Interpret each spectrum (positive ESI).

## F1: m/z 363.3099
{85.102, 159} C6H13+
{89.060, 999}
{90.064, 53}
{107.071, 54} C4H11O3+
{133.086, 343}
{151.096, 47} C6H15O4+
{177.112, 65}
{195.123, 183} C8H19O5+
{363.310, 56} precursor
The ion is C20H43O5+. Likely class: Organooxygen compounds. (p = 1.00). Retention time: 5.2 min.

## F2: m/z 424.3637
{89.060, 185}
{133.086, 94}
{322.310, 999} C21H40NO+
{323.313, 160}
The ion is C22H50NO6+. Likely class: Organooxygen compounds. (p = 1.00). Retention time: 5.3 min.

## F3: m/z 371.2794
{81.070, 565} C6H9+
{95.086, 626} C7H11+
{109.101, 390} C8H13+
{121.101, 365} C9H13+
{135.117, 354} C10H15+
{153.127, 609} C10H17O+
{183.138, 999} C11H19O2+
{251.237, 512} C17H31O+
{279.232, 607} C18H31O2+
{353.268, 969} C21H37O4+
Ion C21H39O5+, likely [M+H]+ of C21H38O5; structure open. (p = 0.87). Retention time: 5.3 min.

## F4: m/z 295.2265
{81.070, 858} C6H9+
{83.086, 485} C6H11+
{93.070, 697} C7H9+
{95.086, 769} C7H11+
{99.081, 616} C6H11O+
{107.086, 549} C8H11+
{121.101, 601} C9H13+
{135.117, 663} C10H15+
{179.143, 899} C12H19O+
{277.216, 999} C18H29O2+
The ion is C18H31O3+. (p = 1.00). Retention time: 5.3 min.

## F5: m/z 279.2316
{81.070, 963} C6H9+
{83.086, 329} C6H11+
{93.070, 502} C7H9+
{95.086, 999} C7H11+
{97.102, 309} C7H13+
{107.086, 493} C8H11+
{109.101, 525} C8H13+
{121.101, 467} C9H13+
{123.117, 317} C9H15+
{279.232, 404} precursor
The ion is C18H31O2+. Likely class: Fatty Acyls. (p = 1.00). Retention time: 5.3 min.

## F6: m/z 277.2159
{79.055, 363} C6H7+
{81.070, 999} C6H9+
{93.070, 802} C7H9+
{95.086, 960} C7H11+
{107.086, 700} C8H11+
{109.101, 490} C8H13+
{119.086, 305} C9H11+
{121.101, 656} C9H13+
{135.117, 536} C10H15+
{277.215, 709} precursor
The ion is C18H29O2+. May be an in-source fragment. (p = 1.00). Retention time: 5.3 min.

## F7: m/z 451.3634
{85.102, 160} C6H13+
{89.060, 999}
{90.064, 49}
{97.102, 41} C7H13+
{117.091, 40} C6H13O2+
{133.086, 413}
{177.112, 93}
The ion is C24H51O7+. (p = 1.00). Retention time: 5.3 min.

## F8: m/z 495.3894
{85.102, 175} C6H13+
{86.061, 56}
{87.045, 62} C4H7O2+
{89.060, 999} C4H9O2+
{90.064, 47}
{95.086, 53} C7H11+
{97.102, 58} C7H13+
{117.091, 49} C6H13O2+
{133.086, 500}
{177.112, 124} C8H17O4+
The ion is C26H55O8+. (p = 0.99). Retention time: 5.4 min.

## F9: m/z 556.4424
{85.102, 156} C6H13+
{87.045, 61} C4H7O2+
{89.060, 999} C4H9O2+
{97.102, 54} C7H13+
{117.091, 73} C6H13O2+
{133.086, 567}
{177.112, 190} C8H17O4+
{257.247, 63} C16H33O2+
{371.227, 68} C16H35O9+
{539.415, 68} C28H59O9+
The ion is C28H62NO9+. Likely class: Organooxygen compounds. (p = 1.00). Retention time: 5.4 min.

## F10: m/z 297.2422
{81.070, 327} C6H9+
{95.086, 381} C7H11+
{109.101, 248} C8H13+
{121.101, 111} C9H13+
{169.122, 188} C10H17O2+
{169.159, 166} C11H21O+
{183.138, 999} C11H19O2+
{184.141, 150}
{251.237, 209} C17H31O+
{279.232, 214} C18H31O2+
The ion is C18H33O3+. (p = 0.99). Retention time: 5.4 min.

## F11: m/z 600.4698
{81.070, 55} C6H9+
{85.102, 174} C6H13+
{87.045, 125} C4H7O2+
{89.060, 999} C4H9O2+
{97.102, 62} C7H13+
{101.060, 56} C5H9O2+
{117.091, 120} C6H13O2+
{133.086, 590}
{177.112, 189} C8H17O4+
{257.247, 51} C16H33O2+
The ion is C30H66NO10+. (p = 1.00). Retention time: 5.4 min.

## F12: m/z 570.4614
{85.102, 278} C6H13+
{87.045, 89} C4H7O2+
{89.060, 999} C4H9O2+
{103.039, 103} C4H7O3+
{117.091, 82} C6H13O2+
{133.086, 669}
{177.112, 229} C8H17O4+
{221.138, 51} C10H21O5+
{371.227, 87} C16H35O9+
{553.432, 92} C29H61O9+
Ion C29H64NO9+, likely [M+NH4]+ of C29H60O9; structure open. (p = 0.97). Retention time: 5.5 min.
Possible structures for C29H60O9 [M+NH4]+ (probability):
- CCCCCCCCCCCCCOCCOCCOCCOCCOCCOCCOCCOCCO: 30%
- CC(C)CCCCCCCCCCOCCOCCOCCOCCOCCOCCOCCOCCO: 7%
- other: 63%

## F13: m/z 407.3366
{85.102, 167} C6H13+
{89.060, 999}
{90.063, 46}
{133.086, 417}
{177.112, 66}
{239.149, 82} C10H23O6+
Tentative: Laureth-5 (C22H46O6, [M+H]+), O(CCOCCO)CCOCCOCCOCCCCCCCCCCCC, or a close isomer. The spectrum does not place double bonds or branches. Retention time: 5.5 min.

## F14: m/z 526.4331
{85.102, 242} C6H13+
{87.045, 53} C4H7O2+
{89.060, 999}
{117.091, 56} C6H13O2+
{133.086, 668}
{134.089, 47}
{177.112, 199}
{327.201, 147} C14H31O8+
{509.405, 119} C27H57O8+
{510.409, 47}
Ion C27H60NO8+, likely [M+NH4]+ of C27H56O8; structure open. Likely class: Organooxygen compounds. (p = 0.95). Retention time: 5.6 min.
Possible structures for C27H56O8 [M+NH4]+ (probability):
- CCCCCCCCCCCCCOCCOCCOCCOCCOCCOCCOCCO: 19%
- CCCCCCCCCCCC(C)OCCOCCOCCOCCOCCOCCOCCO (in silico): 10%
- other: 71%

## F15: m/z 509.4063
{83.086, 40} C6H11+
{85.102, 248} C6H13+
{87.045, 58} C4H7O2+
{89.060, 999}
{90.064, 49}
{117.091, 61} C6H13O2+
{133.086, 574}
{134.089, 41}
{177.112, 132}
{327.201, 45} C14H31O8+
Ion C27H57O8+, likely [M+H]+ of C27H56O8; structure open. (p = 0.99). Retention time: 5.6 min.
Possible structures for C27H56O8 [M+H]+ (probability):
- CCCCCCCCCCCCCOCCOCCOCCOCCOCCOCCOCCO: 13%
- CC(C)CCCCCCCCCCOCCOCCOCCOCCOCCOCCOCCO: 9%
- other: 78%

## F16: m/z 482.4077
{85.102, 251} C6H13+
{87.045, 45} C4H7O2+
{89.060, 999}
{90.063, 50}
{117.091, 56} C6H13O2+
{133.086, 621}
{177.112, 202}
{283.175, 266} C12H27O7+
{465.379, 181} C25H53O7+
{466.382, 68}
Ion C25H56NO7+, likely [M+NH4]+ of C25H52O7; structure open. Likely class: Organooxygen compounds. (p = 0.99). Retention time: 5.6 min.
Possible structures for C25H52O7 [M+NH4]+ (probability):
- CCCCCCCCCCCCCOCCOCCOCCOCCOCCOCCO: 30%
- CC(C)CCCCCCCCCCOCCOCCOCCOCCOCCOCCO: 9%
- other: 61%

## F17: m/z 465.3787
{85.102, 269} C6H13+
{89.060, 999}
{90.063, 50}
{101.060, 140} C5H9O2+
{117.091, 48} C6H13O2+
{133.086, 539}
{177.112, 131}
{283.175, 89} C12H27O7+
Ion C25H53O7+, likely [M+H]+ of C25H52O7; structure open. (p = 0.99). Retention time: 5.6 min.
Possible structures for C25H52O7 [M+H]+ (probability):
- CCCCCCCCCCCCCOCCOCCOCCOCCOCCOCCO: 30%
- CC(C)CCCCCCCCCCOCCOCCOCCOCCOCCOCCO: 5%
- other: 65%

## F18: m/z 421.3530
{85.102, 260} C6H13+
{89.060, 999}
{95.086, 64} C7H11+
{133.086, 580}
{152.995, 92}
{162.979, 100}
{177.112, 97}
{180.990, 515}
{237.052, 75}
{239.149, 200} C10H23O6+
Ion C23H49O6+, likely [M+H]+ of C23H48O6; structure open. Likely class: Organooxygen compounds. (p = 0.98). Retention time: 5.6 min.
Possible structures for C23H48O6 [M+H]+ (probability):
- 2-[2-[2-[2-(2-tridecoxyethoxy)ethoxy]ethoxy]ethoxy]ethanol, CCCCCCCCCCCCCOCCOCCOCCOCCOCCO: 30%
- other: 70%

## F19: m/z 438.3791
{85.102, 231} C6H13+
{89.060, 999}
{133.086, 637}
{151.096, 50} C6H15O4+
{177.112, 120}
{195.123, 50} C8H19O5+
{239.149, 390} C10H23O6+
{240.152, 49}
{421.352, 222} C23H49O6+
{422.356, 70}
Ion C23H52NO6+, likely [M+NH4]+ of C23H48O6; structure open. (p = 0.99). Retention time: 5.6 min.
Possible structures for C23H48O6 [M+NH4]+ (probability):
- 2-[2-[2-[2-(2-tridecoxyethoxy)ethoxy]ethoxy]ethoxy]ethanol, CCCCCCCCCCCCCOCCOCCOCCOCCOCCO: 30%
- other: 70%

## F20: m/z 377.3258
{85.102, 199} C6H13+
{87.045, 143} C4H7O2+
{89.060, 999}
{103.039, 187} C4H7O3+
{103.076, 115} C5H11O2+
{107.071, 143} C4H11O3+
{119.071, 96} C5H11O3+
{133.086, 391}
{165.076, 74} C6H13O5+
{195.123, 313} C8H19O5+
Ion C21H45O5+, likely [M+H]+ of C21H44O5; structure open. (p = 0.95). Retention time: 5.7 min.
Possible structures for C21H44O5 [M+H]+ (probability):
- 2-[2-[2-(2-tridecoxyethoxy)ethoxy]ethoxy]ethanol, CCCCCCCCCCCCCOCCOCCOCCOCCO: 43%
- 2-[2-[2-[2-(11-methyldodecoxy)ethoxy]ethoxy]ethoxy]ethanol, CC(C)CCCCCCCCCCOCCOCCOCCOCCO: 5%
- other: 52%

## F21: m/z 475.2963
{89.060, 59}
{251.047, 746} C12H12O4P+
{252.050, 113}
{307.109, 729} C16H20O4P+
{308.113, 129}
{363.172, 999} C20H28O4P+
{364.175, 245}
{397.328, 176}
{419.234, 178} C24H36O4P+
{420.238, 59}
Ion C28H44O4P+, likely [M+H]+ of C28H43O4P; structure open. (p = 0.90). Retention time: 6.5 min.
Possible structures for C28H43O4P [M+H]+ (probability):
- bis(2,4-ditert-butylphenyl) hydrogen phosphate, CC(C)(C)c1ccc(OP(=O)(O)Oc2ccc(C(C)(C)C)cc2C(C)(C)C)c(C(C)(C)C)c1: 30%
- bis(2,6-ditert-butylphenyl) hydrogen phosphate, CC(C)(C)c1cccc(C(C)(C)C)c1OP(=O)(O)Oc1c(C(C)(C)C)cccc1C(C)(C)C: 7%
- CC(C)(C)CC(C)(C)c1ccc(OP(=O)(O)Oc2ccc(C(C)(C)CC(C)(C)C)cc2)cc1: 4%
- bis(3,5-ditert-butylphenyl) hydrogen phosphate, CC(C)(C)c1cc(OP(=O)(O)Oc2cc(C(C)(C)C)cc(C(C)(C)C)c2)cc(C(C)(C)C)c1: 3%
- other: 56%

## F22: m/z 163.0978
{81.045, 364} C4H5N2+
{82.053, 309}
{83.061, 132} C4H7N2+
{95.061, 155} C5H7N2+
{97.076, 119} C5H9N2+
{105.034, 106}
{122.072, 999} C6H8N3+
{123.079, 351}
{136.087, 432} C7H10N3+
{163.098, 962} precursor
The ion is C8H11N4+. (p = 1.00). Retention time: 6.6 min.

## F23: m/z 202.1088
{79.030, 54} C4H3N2+
{93.045, 66} C5H5N2+
{120.056, 185} C6H6N3+
{121.064, 53}
{134.071, 62} C7H8N3+
{161.082, 999} C8H9N4+
{162.087, 83}
{175.098, 55} C9H11N4+
{179.093, 112}
{202.109, 272} precursor
The ion is C10H12N5+. (p = 0.99). Retention time: 6.6 min.

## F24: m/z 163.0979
{81.045, 379} C4H5N2+
{82.053, 333}
{83.061, 144} C4H7N2+
{95.061, 150} C5H7N2+
{97.076, 126} C5H9N2+
{105.034, 111}
{122.072, 967} C6H8N3+
{123.079, 369}
{136.087, 392} C7H10N3+
{163.098, 999} precursor
The ion is C8H11N4+. (p = 1.00). Retention time: 6.7 min.

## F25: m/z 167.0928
{124.087, 101} C6H10N3+
{125.082, 999} C5H9N4+
{126.086, 59}
{150.102, 45}
{167.092, 136} precursor
The ion is C7H11N4O+. Likely class: Organonitrogen compounds. (p = 0.98). Retention time: 6.7 min.

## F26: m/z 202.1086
{93.045, 63} C5H5N2+
{120.056, 176} C6H6N3+
{122.072, 56} C6H8N3+
{134.071, 70} C7H8N3+
{161.082, 999} C8H9N4+
{162.087, 92}
{163.098, 58} C8H11N4+
{175.098, 56} C9H11N4+
{179.093, 125}
{202.109, 306} precursor
The ion is C10H12N5+. (p = 0.99). Retention time: 6.7 min.

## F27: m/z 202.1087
{79.030, 56} C4H3N2+
{93.045, 59} C5H5N2+
{120.056, 178} C6H6N3+
{121.064, 45}
{134.071, 76} C7H8N3+
{135.067, 53} C6H7N4+
{161.082, 999} C8H9N4+
{162.087, 89}
{179.093, 108}
{202.109, 292} precursor
The ion is C10H12N5+. (p = 0.99). Retention time: 6.8 min.

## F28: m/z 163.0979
{81.045, 346} C4H5N2+
{82.053, 272}
{83.061, 150} C4H7N2+
{95.061, 154} C5H7N2+
{97.076, 133} C5H9N2+
{122.072, 925} C6H8N3+
{123.079, 327}
{124.087, 119} C6H10N3+
{136.087, 383} C7H10N3+
{163.098, 999} precursor
The ion is C8H11N4+. (p = 1.00). Retention time: 6.9 min.

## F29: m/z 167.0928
{109.076, 42} C6H9N2+
{124.087, 130} C6H10N3+
{125.082, 999} C5H9N4+
{126.086, 61}
{150.102, 57}
{167.092, 132} precursor
The ion is C7H11N4O+. (p = 0.98). Retention time: 6.9 min.

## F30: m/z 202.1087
{79.030, 49} C4H3N2+
{93.045, 72} C5H5N2+
{120.056, 179} C6H6N3+
{134.071, 69} C7H8N3+
{135.066, 57} C6H7N4+
{161.082, 999} C8H9N4+
{162.087, 94}
{175.098, 49} C9H11N4+
{179.093, 96}
{202.109, 296} precursor
The ion is C10H12N5+. (p = 0.99). Retention time: 7.0 min.

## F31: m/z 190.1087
{80.050, 129} C5H6N+
{107.061, 187} C6H7N2+
{108.056, 134} C5H6N3+
{110.072, 170} C5H8N3+
{124.087, 148} C6H10N3+
{148.087, 269} C8H10N3+
{149.082, 999} C7H9N4+
{150.089, 127}
{173.082, 122} C9H9N4+
{190.108, 366} precursor
The ion is C9H12N5+. (p = 0.97). Retention time: 7.0 min.

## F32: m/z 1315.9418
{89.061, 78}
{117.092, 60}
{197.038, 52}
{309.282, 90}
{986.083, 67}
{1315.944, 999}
No annotation. Retention time: 7.0 min.

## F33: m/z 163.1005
{81.045, 360} C4H5N2+
{82.053, 298}
{83.061, 149} C4H7N2+
{95.061, 155} C5H7N2+
{97.076, 125} C5H9N2+
{122.071, 979} C6H8N3+
{123.079, 337}
{124.087, 105} C6H10N3+
{136.087, 415} C7H10N3+
{163.098, 999} precursor
The ion is C8H11N4+. (p = 0.92). Retention time: 7.0 min.

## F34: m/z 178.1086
{95.061, 268} C5H7N2+
{96.056, 78} C4H6N3+
{110.072, 240} C5H8N3+
{122.072, 76} C6H8N3+
{136.087, 327} C7H10N3+
{137.082, 999} C6H9N4+
{138.103, 100} C7H12N3+
{161.082, 97} C8H9N4+
{162.102, 82}
{178.109, 240} precursor
The ion is C8H12N5+. (p = 1.00). Retention time: 7.0 min.

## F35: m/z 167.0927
{109.076, 51} C6H9N2+
{124.087, 100} C6H10N3+
{125.082, 999} C5H9N4+
{126.086, 57}
{150.102, 68}
{167.092, 141} precursor
Ion C7H11N4O+, likely [M+H]+ of C7H10N4O; structure open. Likely class: Organonitrogen compounds. (p = 0.95). Retention time: 7.0 min.
Possible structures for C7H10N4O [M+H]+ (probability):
- CC(=O)Nc1nc(C)nc(C)n1 (in silico): 6%
- CC(=O)Nc1nnc(C)c(C)n1 (in silico): 5%
- N-[6-(methylamino)pyrimidin-4-yl]acetamide, CNc1cc(NC(C)=O)ncn1: 4%
- other: 85%

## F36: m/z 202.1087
{93.045, 61} C5H5N2+
{120.056, 175} C6H6N3+
{134.071, 85} C7H8N3+
{135.067, 78} C6H7N4+
{161.082, 999} C8H9N4+
{162.088, 105}
{163.098, 71} C8H11N4+
{175.098, 59} C9H11N4+
{179.093, 109}
{202.109, 336} precursor
The ion is C10H12N5+. (p = 0.99). Retention time: 7.1 min.

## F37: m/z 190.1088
{80.050, 141} C5H6N+
{107.061, 172} C6H7N2+
{108.056, 149} C5H6N3+
{110.072, 173} C5H8N3+
{124.087, 145} C6H10N3+
{148.087, 267} C8H10N3+
{149.082, 999} C7H9N4+
{150.089, 146}
{173.082, 122} C9H9N4+
{190.109, 409} precursor
The ion is C9H12N5+. (p = 0.97). Retention time: 7.1 min.

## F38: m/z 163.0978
{81.045, 324} C4H5N2+
{82.053, 274}
{83.061, 135} C4H7N2+
{95.061, 161} C5H7N2+
{97.076, 118} C5H9N2+
{122.072, 964} C6H8N3+
{123.079, 333}
{136.087, 403} C7H10N3+
{140.082, 110}
{163.098, 999} precursor
The ion is C8H11N4+. (p = 1.00). Retention time: 7.1 min.

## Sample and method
Species: Homo sapiens
MS platform: Q Exactive
Study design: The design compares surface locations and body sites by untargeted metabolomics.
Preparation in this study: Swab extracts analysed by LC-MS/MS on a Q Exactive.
Sample: material: skin swab
Dataset: MS Human habitat Group 3
Keywords: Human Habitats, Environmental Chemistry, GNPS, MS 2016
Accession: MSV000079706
